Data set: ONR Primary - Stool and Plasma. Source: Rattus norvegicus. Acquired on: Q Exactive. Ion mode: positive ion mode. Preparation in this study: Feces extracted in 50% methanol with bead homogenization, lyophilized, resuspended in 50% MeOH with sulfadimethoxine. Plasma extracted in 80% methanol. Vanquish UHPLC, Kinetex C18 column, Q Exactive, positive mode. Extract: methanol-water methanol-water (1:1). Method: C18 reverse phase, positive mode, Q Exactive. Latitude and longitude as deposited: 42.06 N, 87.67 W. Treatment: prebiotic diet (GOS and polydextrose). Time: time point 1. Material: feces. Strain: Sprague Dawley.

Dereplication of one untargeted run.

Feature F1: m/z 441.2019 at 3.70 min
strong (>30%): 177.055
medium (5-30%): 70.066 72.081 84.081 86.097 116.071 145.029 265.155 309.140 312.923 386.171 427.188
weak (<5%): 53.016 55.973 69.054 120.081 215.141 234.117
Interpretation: C24H28N2O6, seen as [M+H]+; assigned to Diferuloyl putrescine, COc1cc(C=CC(=O)NCCCCNC(=O)C=Cc2ccc(O)c(OC)c2)ccc1O. Class: Cinnamic acids and derivatives. Confidence 0.91.
Peaks: m/z 70.066 C4H8N+; m/z 72.081 C4H10N+; m/z 84.081 C5H10N+; m/z 86.097 C5H12N+; m/z 116.071 C5H10NO2+; m/z 120.081 C8H10N+; m/z 145.029 C9H5O2+; m/z 177.055 C10H9O3+ feruloyl acylium; m/z 265.155 C14H21N2O3+; m/z 309.140 C22H17N2+; m/z 427.188 C23H27N2O6+ (CH2 lost)
Ranked candidates for C24H28N2O6 [M+H]+: Diferuloyl putrescine, COc1cc(C=CC(=O)NCCCCNC(=O)C=Cc2ccc(O)c(OC)c2)ccc1O, p=0.91; none of these, p=0.09

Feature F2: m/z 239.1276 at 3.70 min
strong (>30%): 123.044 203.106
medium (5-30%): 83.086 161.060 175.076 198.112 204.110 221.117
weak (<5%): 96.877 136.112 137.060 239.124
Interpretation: C13H19O4+; most likely C13H18O4 as [M+H]+. No structure assigned. Confidence 0.93.
Peaks: m/z 83.086 C6H11+; m/z 123.044 C7H7O2+; m/z 137.060 C8H9O2+; m/z 161.060 C10H9O2+ (C3H10O2 lost); m/z 175.076 C11H11O2+ (C2H8O2 lost); m/z 203.106 C13H15O2+ (2 H2O lost)
Ranked candidates for C13H18O4 [M+H]+: 7-(3,5-dihydroxyphenyl)heptanoic acid, O=C(O)CCCCCCc1cc(O)cc(O)c1 (in silico), p=0.19; none of these, p=0.81

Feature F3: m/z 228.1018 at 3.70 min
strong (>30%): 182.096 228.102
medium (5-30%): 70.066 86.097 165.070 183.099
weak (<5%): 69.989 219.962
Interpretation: C14H14NO2+; most likely C14H13NO2 as [M+H]+. No structure assigned. Confidence 0.72.
Peaks: m/z 70.066 C4H8N+; m/z 165.070 C13H9+ (CH5NO2 lost); m/z 182.096 C13H12N+ (CH2O2 lost); m/z 228.102 C14H14NO2+ precursor

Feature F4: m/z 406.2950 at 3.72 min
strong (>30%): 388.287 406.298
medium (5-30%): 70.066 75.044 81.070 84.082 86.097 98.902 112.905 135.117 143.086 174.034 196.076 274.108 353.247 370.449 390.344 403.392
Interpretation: Ion formula C24H40NO4+; adduct and structure open. Confidence 0.94.
Peaks: m/z 70.066 C4H8N+; m/z 75.044 C3H7O2+; m/z 81.070 C6H9+; m/z 84.082 C5H10N+; m/z 86.097 C5H12N+; m/z 135.117 C10H15+; m/z 143.086 C11H11+; m/z 196.076 C13H10NO+; m/z 353.247 C24H33O2+ (2 H2O + NH3 lost); m/z 388.287 C24H38NO3+ (H2O lost); m/z 406.298 C24H40NO4+ precursor

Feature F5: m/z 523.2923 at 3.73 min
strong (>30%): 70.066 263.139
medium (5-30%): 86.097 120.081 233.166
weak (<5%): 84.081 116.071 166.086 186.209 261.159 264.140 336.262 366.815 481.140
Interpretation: C29H39N4O5+; most likely C29H38N4O5 as [M+H]+. No structure assigned. Confidence 0.99.
Peaks: m/z 70.066 C4H8N+; m/z 84.081 C5H10N+; m/z 86.097 C5H12N+; m/z 120.081 C8H10N+; m/z 261.159 C15H21N2O2+; m/z 263.139 C14H19N2O3+
Ranked candidates for C29H38N4O5 [M+H]+: CCC(C)C(NC(=O)C(N)Cc1ccccc1)C(=O)N1CCCC1C(=O)NC(Cc1ccccc1)C(=O)O (in silico), p=0.05; CC(C)CC(N)C(=O)NC(Cc1ccccc1)C(=O)N1CCCC1C(=O)NC(Cc1ccccc1)C(=O)O (in silico), p=0.05; CC(C)CC(NC(=O)C(N)Cc1ccccc1)C(=O)N1CCCC1C(=O)NC(Cc1ccccc1)C(=O)O (in silico), p=0.03; none of these, p=0.87

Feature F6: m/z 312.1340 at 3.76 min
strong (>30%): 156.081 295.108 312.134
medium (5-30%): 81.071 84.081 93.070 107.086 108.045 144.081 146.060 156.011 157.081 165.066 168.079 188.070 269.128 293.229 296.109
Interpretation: C17H18N3O3+; most likely C17H17N3O3 as [M+H]+. No structure assigned. Confidence 0.80.
Peaks: m/z 81.071 C6H9+; m/z 84.081 C5H10N+; m/z 93.070 C7H9+; m/z 107.086 C8H11+; m/z 108.045 C6H6NO+; m/z 144.081 C10H10N+; m/z 146.060 C9H8NO+; m/z 156.081 C11H10N+; m/z 165.066 C8H9N2O2+; m/z 188.070 C11H10NO2+; m/z 269.128 C16H17N2O2+ (HNCO lost); m/z 295.108 C17H15N2O3+ (NH3 lost); m/z 312.134 C17H18N3O3+ precursor

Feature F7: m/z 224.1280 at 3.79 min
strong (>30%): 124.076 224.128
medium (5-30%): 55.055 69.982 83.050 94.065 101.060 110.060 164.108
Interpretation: Ion formula C12H18NO3+; adduct and structure open. Confidence 1.00.
Peaks: m/z 55.055 C4H7+; m/z 83.050 C5H7O+; m/z 94.065 C6H8N+; m/z 101.060 C5H9O2+; m/z 110.060 C6H8NO+; m/z 124.076 C7H10NO+; m/z 164.108 C10H14NO+ (C2H4O2 lost); m/z 224.128 C12H18NO3+ precursor

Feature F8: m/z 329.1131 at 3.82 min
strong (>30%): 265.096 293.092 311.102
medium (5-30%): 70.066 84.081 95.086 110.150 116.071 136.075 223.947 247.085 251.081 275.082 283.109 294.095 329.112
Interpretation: C17H17N2O5+; most likely C17H16N2O5 as [M+H]+. No structure assigned. Class: Harmala alkaloids. Confidence 0.95.
Peaks: m/z 70.066 C4H8N+; m/z 84.081 C5H10N+; m/z 95.086 C7H11+; m/z 116.071 C5H10NO2+; m/z 136.075 C8H10NO+; m/z 265.096 C16H13N2O2+ (CH2O2 + H2O lost); m/z 275.082 C17H11N2O2+ (3 H2O lost); m/z 283.109 C16H15N2O3+ (CH2O2 lost); m/z 293.092 C17H13N2O3+ (2 H2O lost); m/z 311.102 C17H15N2O4+ (H2O lost); m/z 329.112 C17H17N2O5+ precursor
Ranked candidates for C17H16N2O5 [M+H]+: O=C(O)c1cc2c([nH]c3ccccc32)c(C(=O)CCC(O)CO)n1 (in silico), p=0.17; none of these, p=0.83

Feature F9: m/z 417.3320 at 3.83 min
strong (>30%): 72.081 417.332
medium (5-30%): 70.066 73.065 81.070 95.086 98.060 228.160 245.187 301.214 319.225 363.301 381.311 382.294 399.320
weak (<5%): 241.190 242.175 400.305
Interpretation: Ion formula C22H45N2O5+; adduct and structure open. Confidence 0.99.
Peaks: m/z 70.066 C4H8N+; m/z 72.081 C4H10N+; m/z 73.065 C4H9O+; m/z 81.070 C6H9+; m/z 95.086 C7H11+; m/z 98.060 C5H8NO+; m/z 228.160 C12H22NO3+; m/z 241.190 C13H25N2O2+; m/z 242.175 C13H24NO3+; m/z 245.187 C12H25N2O3+; m/z 301.214 C15H29N2O4+; m/z 363.301 C22H39N2O2+ (3 H2O lost); m/z 381.311 C22H41N2O3+ (2 H2O lost); m/z 382.294 C22H40NO4+ (H2O + NH3 lost); m/z 400.305 C22H42NO5+ (NH3 lost); m/z 417.332 C22H45N2O5+ precursor

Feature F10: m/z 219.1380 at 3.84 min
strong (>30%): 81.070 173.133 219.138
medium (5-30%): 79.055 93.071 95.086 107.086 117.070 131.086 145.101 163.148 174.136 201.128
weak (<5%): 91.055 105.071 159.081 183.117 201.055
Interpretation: C14H19O2+; most likely C14H18O2 as [M+H]+. No structure assigned. Confidence 0.96.
Peaks: m/z 79.055 C6H7+; m/z 81.070 C6H9+; m/z 91.055 C7H7+; m/z 93.071 C7H9+; m/z 95.086 C7H11+; m/z 105.071 C8H9+; m/z 107.086 C8H11+; m/z 117.070 C9H9+; m/z 131.086 C10H11+ (C4H8O2 lost); m/z 145.101 C11H13+ (C3H6O2 lost); m/z 159.081 C11H11O+ (C3H8O lost); m/z 163.148 C12H19+ (C2O2 lost); m/z 173.133 C13H17+ (CH2O2 lost); m/z 183.117 C14H15+ (2 H2O lost); m/z 201.128 C14H17O+ (H2O lost); m/z 219.138 C14H19O2+ precursor

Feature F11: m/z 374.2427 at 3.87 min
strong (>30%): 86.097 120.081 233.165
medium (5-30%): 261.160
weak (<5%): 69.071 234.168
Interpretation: Ion formula C21H32N3O3+; adduct and structure open. Confidence 0.93.
Peaks: m/z 86.097 C5H12N+; m/z 120.081 C8H10N+; m/z 233.165 C14H21N2O+; m/z 261.160 C15H21N2O2+

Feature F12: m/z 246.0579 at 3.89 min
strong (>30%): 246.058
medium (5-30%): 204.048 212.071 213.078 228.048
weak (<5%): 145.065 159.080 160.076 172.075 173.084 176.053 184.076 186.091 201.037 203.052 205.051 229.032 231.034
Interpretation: C13H12NO2S+; most likely C13H11NO2S as [M+H]+. No structure assigned. Confidence 1.00.
Peaks: m/z 145.065 C10H9O+; m/z 159.080 C11H11O+ (C2HNOS lost); m/z 160.076 C10H10NO+ (C3H2OS lost); m/z 172.075 C11H10NO+ (C2H2OS lost); m/z 173.084 C11H11NO+•; m/z 176.053 C10H10NS+ (C3H2O2 lost); m/z 184.076 C12H10NO+ (CH2OS lost); m/z 186.091 C12H12NO+ (COS lost); m/z 201.037 C12H9OS+ (CH3NO lost); m/z 203.052 C12H11OS+ (HNCO lost); m/z 204.048 C11H10NOS+ (C2H2O lost); m/z 212.071 C13H10NO2+ (H2S lost); m/z 213.078 C13H11NO2+•; m/z 228.048 C13H10NOS+ (H2O lost); m/z 229.032 C13H9O2S+ (NH3 lost); m/z 246.058 C13H12NO2S+ precursor

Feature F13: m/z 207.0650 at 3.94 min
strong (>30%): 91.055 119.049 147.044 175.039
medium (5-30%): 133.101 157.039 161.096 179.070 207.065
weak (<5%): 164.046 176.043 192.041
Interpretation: [M+H-H2O]+ of Sinapic acid (C11H12O5); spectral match. COc1cc(C=CC(=O)O)cc(OC)c1O. Belongs to Phenylpropanoids and polyketides > Cinnamic acids and derivatives.
Peaks: m/z 91.055 C7H7+ benzyl/tropylium; m/z 119.049 C8H7O+ (C3H4O3 lost); m/z 147.044 C9H7O2+ coumaroyl acylium; m/z 175.039 C10H7O3+ (CH4O lost); m/z 179.070 C10H11O3+ (CO lost); m/z 207.065 C11H11O4+ precursor

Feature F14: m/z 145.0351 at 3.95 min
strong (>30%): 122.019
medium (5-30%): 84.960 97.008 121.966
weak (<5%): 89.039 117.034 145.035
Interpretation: Unassigned.

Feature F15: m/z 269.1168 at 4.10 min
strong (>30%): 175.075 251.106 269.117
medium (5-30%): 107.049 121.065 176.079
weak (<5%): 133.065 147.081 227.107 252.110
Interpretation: Ion formula C17H17O3+; adduct and structure open. Confidence 1.00.
Peaks: m/z 107.049 C7H7O+; m/z 121.065 C8H9O+; m/z 133.065 C9H9O+; m/z 175.075 C11H11O2+ (C6H6O lost); m/z 251.106 C17H15O2+ (H2O lost); m/z 269.117 C17H17O3+ precursor

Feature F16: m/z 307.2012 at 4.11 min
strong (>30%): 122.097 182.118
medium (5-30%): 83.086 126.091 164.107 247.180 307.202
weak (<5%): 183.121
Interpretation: Tentative composition C17H27N2O3+. Confidence 0.51.
Peaks: m/z 83.086 C6H11+; m/z 122.097 C8H12N+; m/z 126.091 C7H12NO+; m/z 164.107 C10H14NO+; m/z 182.118 C10H16NO2+; m/z 247.180 C15H23N2O+ (C2H4O2 lost); m/z 307.202 C17H27N2O3+ precursor

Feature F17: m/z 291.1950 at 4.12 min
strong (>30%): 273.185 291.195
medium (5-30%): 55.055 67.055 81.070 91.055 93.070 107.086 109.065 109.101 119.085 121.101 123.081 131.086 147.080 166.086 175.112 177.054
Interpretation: Ion formula C18H27O3+; adduct and structure open. Confidence 0.99.
Peaks: m/z 55.055 C4H7+; m/z 67.055 C5H7+; m/z 81.070 C6H9+; m/z 91.055 C7H7+; m/z 93.070 C7H9+; m/z 107.086 C8H11+; m/z 109.065 C7H9O+; m/z 109.101 C8H13+; m/z 119.085 C9H11+; m/z 121.101 C9H13+; m/z 123.081 C8H11O+; m/z 131.086 C10H11+; m/z 147.080 C10H11O+; m/z 175.112 C12H15O+; m/z 177.054 C10H9O3+; m/z 273.185 C18H25O2+ (H2O lost); m/z 291.195 C18H27O3+ precursor

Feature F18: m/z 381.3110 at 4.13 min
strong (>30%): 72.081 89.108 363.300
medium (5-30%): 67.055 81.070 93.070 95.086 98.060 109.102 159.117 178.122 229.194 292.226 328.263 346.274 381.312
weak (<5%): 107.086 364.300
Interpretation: C22H41N2O3+; most likely C22H40N2O3 as [M+H]+. No structure assigned. Confidence 0.81.
Peaks: m/z 67.055 C5H7+; m/z 72.081 C4H10N+; m/z 81.070 C6H9+; m/z 89.108 C4H13N2+; m/z 93.070 C7H9+; m/z 95.086 C7H11+; m/z 98.060 C5H8NO+; m/z 107.086 C8H11+; m/z 109.102 C8H13+; m/z 159.117 C12H15+; m/z 328.263 C22H34NO+ (2 H2O + NH3 lost); m/z 346.274 C22H36NO2+ (H2O + NH3 lost); m/z 363.300 C22H39N2O2+ (H2O lost); m/z 381.312 C22H41N2O3+ precursor
Ranked candidates for C22H40N2O3 [M+H]+: CCCCCC(O)C=CC1CCC(=O)C1CCCCC(=O)NCCCCN (in silico), p=0.11; none of these, p=0.89

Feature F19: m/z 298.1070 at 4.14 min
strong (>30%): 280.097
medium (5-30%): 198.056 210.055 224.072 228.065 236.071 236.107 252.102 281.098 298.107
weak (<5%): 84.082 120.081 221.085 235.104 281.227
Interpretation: C17H16NO4+; most likely C17H15NO4 as [M+H]+. No structure assigned. Class: Isoquinolines and derivatives. Confidence 1.00.
Peaks: m/z 198.056 C12H8NO2+; m/z 210.055 C13H8NO2+ (C4H8O2 lost); m/z 224.072 C14H10NO2+ (C3H6O2 lost); m/z 228.065 C13H10NO3+ (C4H6O lost); m/z 236.071 C15H10NO2+ (C2H6O2 lost); m/z 236.107 C16H14NO+ (CH2O3 lost); m/z 252.102 C16H14NO2+ (CH2O2 lost); m/z 280.097 C17H14NO3+ (H2O lost); m/z 298.107 C17H16NO4+ precursor
Ranked candidates for C17H15NO4 [M+H]+: O=C(O)CCCCN1C(=O)c2cccc3cccc(c23)C1=O (in silico), p=0.20; none of these, p=0.80

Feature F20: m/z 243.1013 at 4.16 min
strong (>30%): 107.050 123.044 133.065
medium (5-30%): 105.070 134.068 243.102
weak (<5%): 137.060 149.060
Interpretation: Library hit: Equol; C15H14O3; [M+H]+; c1(C2COc3cc(O)ccc3C2)ccc(O)cc1. Belongs to Phenylpropanoids and polyketides / Isoflavonoids.
Peaks: m/z 105.070 C8H9+; m/z 107.050 C7H7O+ hydroxybenzyl; m/z 123.044 C7H7O2+; m/z 133.065 C9H9O+; m/z 137.060 C8H9O2+; m/z 149.060 C9H9O2+ (C6H6O lost); m/z 243.102 C15H15O3+ precursor
